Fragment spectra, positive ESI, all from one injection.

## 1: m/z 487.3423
strong (>30%): 469.3314 [C30H45O4+ (loss of H2O)]
medium (5-30%): 95.0855 [C7H11+] 119.0858 [C9H11+] 121.1014 [C9H13+] 135.1168 [C10H15+] 137.0979 159.1178 [C12H15+] 163.1485 [C12H19+] 185.1315 187.1485 [C14H19+] 201.1636 [C15H21+] 239.1805 [C18H23+] 275.1996 [C18H27O2+] 283.2065 [C20H27O+] 287.2005 [C19H27O2+] 405.3151 [C29H41O+ (loss of CH6O4)] 433.3112 [C30H41O2+ (loss of 3 H2O)] 451.3228 [C30H43O3+ (loss of 2 H2O)] 487.3418 [precursor]
weak (<5%): 81.0702 [C6H9+] 87.1232 107.0853 109.1014 [C8H13+] 133.1011 [C10H13+] 240.2712 269.1900 [C19H25O+] 461.9361
Call: Composition C30H47O5+; not identified further. Confidence 0.99. Retention time: 4.8 min.

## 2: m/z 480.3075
strong (>30%): 104.1070 [C5H14NO+] 184.0734 [C5H15NO4P+]
medium (5-30%): 86.0965 [C5H12N+] 124.9999 [C2H6O4P+] 462.2973 [C23H45NO6P+ (loss of H2O)] 480.3075 [precursor]
Call: lysophosphatidylcholine; LPC 15:1; C23H46NO7P; [M+H]+. The chain is known only by its carbons and double bonds. Retention time: 4.9 min.

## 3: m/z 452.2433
strong (>30%): 91.0542 [C7H7+] 109.0649 [C7H9O+] 152.0708 [C8H10NO2+] 166.0870 [C9H12NO2+] 184.0973 [C9H14NO3+] 194.0819 [C10H12NO3+] 212.0918 [C10H14NO4+] 374.2108 [C25H28NO2+ (loss of C2H6O3)] 434.2323 [C27H32NO4+ (loss of H2O)]
medium (5-30%): 93.0699 [C7H9+] 105.0701 [C8H9+] 107.0855 [C8H11+] 117.0700 [C9H9+] 119.0859 [C9H11+] 121.1013 [C9H13+] 124.0757 [C7H10NO+] 129.0701 [C10H9+] 131.0495 [C9H7O+] 134.0601 [C8H8NO+] 135.0805 [C9H11O+] 136.0759 [C8H10NO+] 138.0917 [C8H12NO+] 141.0703 [C11H9+] 143.0859 [C11H11+] 147.0801 [C10H11O+] 155.0857 [C12H11+] 161.0965 [C11H13O+] 167.0857 [C13H11+] 169.0652 [C12H9O+] 180.0657 [C9H10NO3+] 181.1014 [C14H13+] 185.0967 [C13H13O+] 186.0914 [C12H12NO+] 197.0962 [C14H13O+] 209.0965 [C15H13O+] 296.1644 [C19H22NO2+]
Call: Tentative composition C27H34NO5+. Confidence 0.86. Retention time: 5.1 min.

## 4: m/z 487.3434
strong (>30%): 233.1538 [C15H21O2+] 251.1642 [C15H23O3+] 469.3318 [C30H45O4+ (loss of H2O)] 487.3420 [precursor]
medium (5-30%): 81.0701 [C6H9+] 93.0702 [C7H9+] 95.0855 [C7H11+] 105.0701 [C8H9+] 107.0857 [C8H11+] 109.1015 [C8H13+] 119.0860 [C9H11+] 121.1012 [C9H13+] 133.1015 [C10H13+] 135.1166 [C10H15+] 145.1013 [C11H13+] 147.1172 [C11H15+] 149.0965 [C10H13O+] 159.1168 [C12H15+] 161.1328 [C12H17+] 163.1485 [C12H19+] 167.1070 [C10H15O2+] 173.1322 [C13H17+] 175.1482 [C13H19+] 177.1643 187.1479 [C14H19+] 189.1644 [C14H21+] 201.1636 215.1437 [C15H19O+] 217.1590 [C15H21O+] 249.1475 423.3267 [C29H43O2+ (loss of CH2O2 + H2O)] 441.3377 451.3216 [C30H43O3+ (loss of 2 H2O)]
weak (<5%): 189.1271 [C13H17O+] 191.1440 [C13H19O+] 405.3162
Call: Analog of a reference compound (CC(=CCCC(CO)C1CCC2(C)C3=C(CCC12C)C1(C)CCC(=O)C(C)(C)C1CC3)C(=O)O); mass difference +15.9949, +O. Formula C30H46O5, [M+H]+. The link is tentative. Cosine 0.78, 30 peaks. Retention time: 5.3 min.

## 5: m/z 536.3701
strong (>30%): 184.0735 [C5H15NO4P+]
medium (5-30%): 86.0966 [C5H12N+] 104.1071 [C5H14NO+] 124.9999 [C2H6O4P+]
weak (<5%): 536.3626
Call: LPC 19:1, C27H54NO7P, [M+H]+; lysophosphatidylcholine by its class-specific fragments. Double-bond position and branching are not determined. Retention time: 5.3 min.

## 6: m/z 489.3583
strong (>30%): 167.1069 [C10H15O2+] 203.1795 [C15H23+] 251.1640 [C15H23O3+]
medium (5-30%): 81.0700 [C6H9+] 83.0858 [C6H11+] 93.0700 [C7H9+] 95.0855 [C7H11+] 105.0699 [C8H9+] 107.0855 [C8H11+] 109.1012 [C8H13+] 119.0859 [C9H11+] 121.1011 [C9H13+] 123.1169 [C9H15+] 133.1012 [C10H13+] 135.1169 [C10H15+] 147.1170 [C11H15+] 149.0966 [C10H13O+] 149.1328 [C11H17+] 153.0908 [C9H13O2+] 161.1329 [C12H17+] 163.1483 [C12H19+] 175.1485 [C13H19+] 177.0912 [C11H13O2+] 189.1641 [C14H21+] 195.1012 [C11H15O3+] 203.0703 [C12H11O3+] 221.1902 [C15H25O+] 245.0814 [C14H13O4+] 249.1480 [C15H21O3+] 275.1649 [C17H23O3+] 399.2896 [C26H39O3+ (loss of C4H10O2)] 453.3364 [C30H45O3+ (loss of 2 H2O)] 471.3461 [C30H47O4+ (loss of H2O)]
weak (<5%): 159.1166 [C12H15+] 191.1794 [C14H23+] 199.1486 [C15H19+]
Call: Composition C30H49O5+; not identified further. Confidence 1.00. Retention time: 5.3 min.

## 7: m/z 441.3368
strong (>30%): 83.0857 [C6H11+] 95.0856 [C7H11+] 107.0857 [C8H11+] 109.1013 [C8H13+] 121.1015 [C9H13+] 441.3430
medium (5-30%): 81.0701 [C6H9+] 93.0699 [C7H9+] 97.1011 [C7H13+] 105.0700 [C8H9+] 119.0855 [C9H11+] 123.1166 [C9H15+] 133.1010 [C10H13+] 135.0805 [C9H11O+] 135.1165 [C10H15+] 137.1326 [C10H17+] 145.1017 [C11H13+] 147.1169 [C11H15+] 149.1320 [C11H17+] 157.1012 [C12H13+] 159.1168 [C12H15+] 161.1319 [C12H17+] 171.1164 [C13H15+] 173.0959 [C12H13O+] 173.1325 [C13H17+] 175.1113 [C12H15O+] 177.1641 [C13H21+] 185.1322 [C14H17+] 187.1115 [C13H15O+] 201.1273 [C14H17O+] 213.1638 215.1431 [C15H19O+] 219.0992 285.1826 405.3162 [C29H41O+ (loss of 2 H2O)] 423.3265 [C29H43O2+ (loss of H2O)]
Call: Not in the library, but it fragments like Ergosterol peroxide (CC(C)C(C)C=CC(C)C1CCC2C1(C)CCC1C23C=CC2(CC(O)CCC12C)OO3) offset by +12.0000 = +C. That gives C29H44O3 ([M+H]+). The scaffold is a hypothesis. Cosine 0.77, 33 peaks. Retention time: 5.4 min.

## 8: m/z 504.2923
strong (>30%): 109.1012 [C8H13+] 195.0289 [C9H7O5+]
medium (5-30%): 81.0700 [C6H9+] 95.0858 [C7H11+] 107.0855 [C8H11+] 119.0855 [C9H11+] 121.1016 [C9H13+] 135.1171 [C10H15+] 161.1326 [C12H17+] 173.1327 [C13H17+] 201.1642 [C15H21+] 208.1337 [C12H18NO2+] 219.1743 [C15H23O+] 236.1279 [C13H18NO3+] 237.1851 [C15H25O2+] 251.0908 [C13H15O5+] 315.1232 [C18H19O5+] 333.1335 [C18H21O6+] 487.2754
weak (<5%): 83.0857 93.0700 [C7H9+] 105.0696 [C8H9+] 126.0915 133.1010 [C10H13+] 137.1321 145.1014 [C11H13+] 147.1173 159.1169 [C12H15+] 175.1481 235.0603 273.0759 [C15H13O5+] 277.0705 285.1842 322.8274 375.1710 423.3245
Call: Likely formula C28H38O7 ([M+NH4]+, ion C28H42NO7+). Confidence 0.93. Retention time: 5.4 min.
Structure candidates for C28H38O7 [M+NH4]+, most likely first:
19% Macrocarpal N, CC(=O)CCC1C(C2C(=O)CCC2(C)C(CC(C)C)c2c(O)c(C=O)c(O)c(C=O)c2O)C1(C)C
81% other

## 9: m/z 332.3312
strong (>30%): 119.0855 [C9H11+] 332.3310 [precursor]
medium (5-30%): 91.0543 [C7H7+] 212.2372 [C14H30N+]
weak (<5%): 141.0543
Call: Composition C23H42N+; not identified further. Class: Benzene and substituted derivatives. Confidence 1.00. Retention time: 5.4 min.

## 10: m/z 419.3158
strong (>30%): 123.1168 [C9H15+] 141.0546 [C7H9O3+] 149.1326 [C11H17+] 197.1171 [C11H17O3+] 205.1953 [C15H25+]
medium (5-30%): 81.0702 [C6H9+] 83.0857 [C6H11+] 93.0700 [C7H9+] 95.0856 [C7H11+] 107.0855 [C8H11+] 109.1013 [C8H13+] 121.1011 [C9H13+] 123.0440 [C7H7O2+] 135.1168 [C10H15+] 163.1480 [C12H19+] 167.1069 [C10H15O2+] 223.1697 [C14H23O2+] 401.3041 [C26H41O3+ (loss of H2O)]
weak (<5%): 79.0545 111.1169 133.1015 147.1167 279.1955
Call: Composition C26H43O4+; not identified further. Confidence 0.99. Retention time: 5.4 min.

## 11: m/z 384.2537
strong (>30%): 257.1534 [C17H21O2+] 299.1639 [C19H23O3+ (loss of C5H11N)] 325.2152 [C22H29O2+ (loss of C2H5NO)] 367.2260 [C24H31O3+ (loss of NH3)]
medium (5-30%): 81.0701 [C6H9+] 91.9129 95.0855 [C7H11+] 97.1014 [C7H13+] 105.0698 [C8H9+] 109.1011 [C8H13+] 111.0077 [C5H3O3+] 111.0444 [C6H7O2+] 128.0346 [C5H6NO3+] 133.1008 [C10H13+] 145.1006 [C11H13+] 147.1175 [C11H15+] 159.1169 [C12H15+] 163.1117 [C11H15O+] 173.1323 [C13H17+] 199.1486 [C15H19+] 211.1477 [C16H19+] 217.0857 [C13H13O3+] 217.1238 239.1428 [C17H19O+] 287.1641 [C18H23O3+ (loss of C6H11N)] 324.2339 [C22H30NO+ (loss of C2H4O2)] 341.2119 [C22H29O3+ (loss of C2H5N)] 366.3163
weak (<5%): 80.0081 135.1168 [C10H15+] 157.1002 229.1583 [C16H21O+] 231.1769 256.7908 297.2223 [C21H29O+ (loss of C3H5NO2)] 343.2125
Call: Composition C24H34NO3+; not identified further. Confidence 0.98. Retention time: 5.4 min.

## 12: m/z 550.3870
strong (>30%): 104.1070 [C5H14NO+] 184.0735 [C5H15NO4P+]
medium (5-30%): 81.0700 [C6H9+] 86.0965 [C5H12N+] 93.0698 [C7H9+] 95.0859 [C7H11+] 107.0853 [C8H11+] 109.1013 [C8H13+] 121.1011 [C9H13+] 133.1014 [C10H13+] 145.1011 [C11H13+] 177.0548 [C10H9O3+] 177.1635 [C13H21+] 199.1477 [C15H19+] 315.1946 [C13H32O6P+] 479.3541 [C28H50NO3P+•] 497.3644 [C28H52NO4P+•] 515.3729 532.3728 550.3924 [precursor]
weak (<5%): 83.0857 [C6H11+] 91.9099 105.0699 109.0651 119.0856 124.9998 [C2H6O4P+] 145.0289 [C9H5O2+] 159.1166 [C12H15+] 187.1482 213.9149 413.4573
Call: LPC 20:1, C28H56NO7P, [M+H]+; lysophosphatidylcholine by its class-specific fragments. Retention time: 5.5 min.

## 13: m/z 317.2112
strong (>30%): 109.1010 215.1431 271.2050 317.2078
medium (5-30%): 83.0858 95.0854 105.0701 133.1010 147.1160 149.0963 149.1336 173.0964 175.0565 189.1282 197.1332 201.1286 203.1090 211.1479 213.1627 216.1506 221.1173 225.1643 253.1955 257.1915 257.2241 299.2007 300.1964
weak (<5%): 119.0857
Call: No annotation. Retention time: 5.5 min.

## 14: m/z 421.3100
strong (>30%): 135.0804 [C9H11O+] 245.1901 [C17H25O+]
medium (5-30%): 93.0699 [C7H9+] 95.0856 [C7H11+] 97.0648 [C6H9O+] 107.0855 [C8H11+] 121.1013 [C9H13+] 133.1011 [C10H13+] 139.1117 [C9H15O+] 149.0963 [C10H13O+] 149.1326 [C11H17+] 175.1118 [C12H15O+] 227.1796 [C17H23+] 283.2054 [C20H27O+] 421.3138 [precursor]
weak (<5%): 81.0701 91.0542 109.1010 119.0855 135.1157 145.1014 147.0807 147.1167 [C11H15+] 157.1019 161.1327 163.1117 171.1172 173.1324 [C13H17+] 185.1323 187.1481 199.1483 213.1633 231.1742 273.2194 281.2261 403.3023
Call: Tentative composition C29H41O2+. Confidence 0.81. Retention time: 5.6 min.

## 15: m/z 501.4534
strong (>30%): 81.0701 [C6H9+] 83.0858 [C6H11+] 95.0857 [C7H11+] 97.1013 [C7H13+] 109.1013 [C8H13+] 121.1011 [C9H13+] 381.2065 447.4194 [C30H55O2+ (loss of 3 H2O)]
medium (5-30%): 91.9117 93.0701 [C7H9+] 107.0856 [C8H11+] 111.1167 [C8H15+] 119.0855 [C9H11+] 123.1170 [C9H15+] 133.1007 [C10H13+] 135.1168 [C10H15+] 137.1324 [C10H17+] 145.1021 [C11H13+] 147.1167 [C11H15+] 149.1319 [C11H17+] 159.1164 [C12H15+] 160.1980 161.1324 [C12H17+] 163.1482 [C12H19+] 169.1031 175.1479 [C13H19+] 203.1331 325.1457 339.1597 447.1393 483.3403
Call: Likely formula C30H60O5 ([M+H]+, ion C30H61O5+). Confidence 0.94. Retention time: 5.6 min.
Structure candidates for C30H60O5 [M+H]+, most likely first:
6% 15,28,30-trihydroxytriacontanoic acid, O=C(O)CCCCCCCCCCCCCC(O)CCCCCCCCCCCCC(O)CCO
4% 2-[2,2,3,3-tetrakis(2-hydroxyethyl)cycloicosyl]ethanol, OCCC1CCCCCCCCCCCCCCCCCC(CCO)(CCO)C1(CCO)CCO
90% other

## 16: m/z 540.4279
strong (>30%): 283.2631 [C18H35O2+] 340.3213 [C21H42NO2+] 540.4277 [precursor]
medium (5-30%): 81.0701 [C6H9+] 95.0856 [C7H11+] 102.0914 [C5H12NO+] 123.1167 [C9H15+]
weak (<5%): 84.0810 107.0855 109.1009 119.0853 133.9600 147.1171 366.3364
Call: Likely formula C31H57NO6 ([M+H]+, ion C31H58NO6+). Class: Fatty Acyls. Confidence 0.96. Retention time: 5.6 min.
Structure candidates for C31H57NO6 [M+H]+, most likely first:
23% CCCCCCCCCCCCCCCC(=O)OCCN1C(C)(C)CC(OC(=O)CCC(=O)O)CC1(C)C (in silico)
77% other

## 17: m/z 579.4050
strong (>30%): 543.3834 [C37H51O3+ (loss of 2 H2O)]
medium (5-30%): 81.0701 [C6H9+] 95.0857 [C7H11+] 105.0699 [C8H9+] 107.0855 [C8H11+] 109.1013 [C8H13+] 119.0856 [C9H11+] 121.1013 [C9H13+] 131.0858 [C10H11+] 133.1012 [C10H13+] 135.1169 [C10H15+] 145.0284 [C9H5O2+] 145.1011 [C11H13+] 147.1170 [C11H15+] 159.1173 [C12H15+] 173.1330 [C13H17+] 177.0546 [C10H9O3+] 177.0908 [C11H13O2+] 185.1324 [C14H17+] 187.1482 [C14H19+] 189.0908 [C12H13O2+] 201.1636 [C15H21+] 205.0863 [C12H13O3+] 207.1016 [C12H15O3+] 213.1642 [C16H21+] 215.1078 [C14H15O2+] 215.1799 [C16H23+] 217.0862 [C13H13O3+] 257.2265 [C19H29+] 285.1489 [C18H21O3+] 329.2108 [C21H29O3+] 463.3194 [C31H43O3+] 501.3368 [C34H45O3+ (loss of C3H10O2)] 561.3939 [C37H53O4+ (loss of H2O)]
weak (<5%): 149.1326 [C11H17+] 273.1487 [C17H21O3+]
Call: Tentative composition C37H55O5+. Confidence 0.59. Retention time: 5.7 min.

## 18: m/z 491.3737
strong (>30%): 95.0856 [C7H11+] 107.0855 [C8H11+] 109.1012 [C8H13+] 121.1011 [C9H13+] 123.1167 [C9H15+] 125.0962 [C8H13O+] 153.0911 [C9H13O2+] 171.1016 [C9H15O3+] 191.1794 [C14H23+] 209.1900 [C14H25O+]
medium (5-30%): 81.0700 [C6H9+] 83.0855 [C6H11+] 85.0649 [C5H9O+] 93.0697 [C7H9+] 95.0493 [C6H7O+] 97.0648 [C6H9O+] 97.1012 [C7H13+] 99.0804 [C6H11O+] 105.0700 [C8H9+] 111.0800 [C7H11O+] 113.0960 [C7H13O+] 119.0858 [C9H11+] 123.0804 [C8H11O+] 133.1009 [C10H13+] 135.0804 [C9H11O+] 135.1167 [C10H15+] 137.1324 [C10H17+] 147.1167 [C11H15+] 149.1326 [C11H17+] 151.1484 [C11H19+] 163.1487 [C12H19+] 167.1433 [C11H19O+] 173.1323 [C13H17+] 265.1801 [C16H25O3+] 295.1324 331.1536
Call: Composition C30H51O5+; not identified further. Confidence 0.99. Retention time: 5.7 min.

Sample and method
Source: Cucumis melo
Instrument: Q Exactive
Study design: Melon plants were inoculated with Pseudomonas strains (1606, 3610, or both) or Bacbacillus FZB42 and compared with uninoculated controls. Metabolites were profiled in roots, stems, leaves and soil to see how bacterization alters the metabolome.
Sample metadata: treatment: Bacillus FZB42; material: root
Title: bacterized plants
Tags: Bacterized plants
